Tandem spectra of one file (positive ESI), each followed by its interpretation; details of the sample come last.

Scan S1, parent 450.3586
67.0551(3) C5H7+
81.0701(8) C6H9+
83.0861(3) C6H11+
85.0287(62) C4H5O2+
86.0297(4)
95.0866(16) C7H11+
107.0850(4) C8H11+
109.1008(13) C8H13+
119.0870(4) C9H11+
121.1005(4)
131.0839(3)
137.1347(3)
144.1026(10) C7H14NO2+
145.1043(3)
151.1470(3)
157.0508(3) C7H9O4+
173.1332(3) C13H17+
365.2072(4)
450.3581(100) C27H48NO4+ (precursor)
-> Composition C27H48NO4+; not identified further. (p = 1.00). Retention time: 6.8 min.

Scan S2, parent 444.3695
85.0290(64) C4H5O2+
103.0405(5)
144.1013(10)
145.0510(11) C6H9O4+
177.1613(5)
341.1798(8)
359.1909(20)
360.1906(8)
377.1929(9)
378.1991(5)
419.1809(7)
437.2104(5)
444.3682(100) C25H50NO5+ (precursor)
-> CAR 18:0;O, C25H49NO5, [M+H]+; acylcarnitine by its class-specific fragments. The places of the oxygens and of any double bond are not determined. Retention time: 6.7 min.

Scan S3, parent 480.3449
86.0970(24) C5H12N+
87.0999(2)
104.0732(2)
104.1073(69) C5H14NO+
105.1129(3)
125.0004(43) C2H6O4P+
166.0633(4) C5H13NO3P+
181.0262(29) C5H10O5P+
182.0296(2)
184.0739(100) C5H15NO4P+
185.0777(7)
240.0991(27)
241.1021(4)
265.2551(3)
308.2943(4)
309.2945(3)
339.2885(46)
340.2923(9)
421.2151(3)
480.3451(96) C24H51NO6P+ (precursor)
-> Likely formula C24H50NO6P ([M+H]+, ion C24H51NO6P+). Likely class: Glycerophospholipids. (p = 0.97). Retention time: 6.6 min.

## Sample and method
Organism or sample type: Mus musculus
Mass spectrometer: impact
Preparation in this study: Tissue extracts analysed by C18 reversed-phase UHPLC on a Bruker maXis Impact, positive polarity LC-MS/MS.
Material: vagina
Method: C18 RP-UHPLC positive maXis Impact
Repository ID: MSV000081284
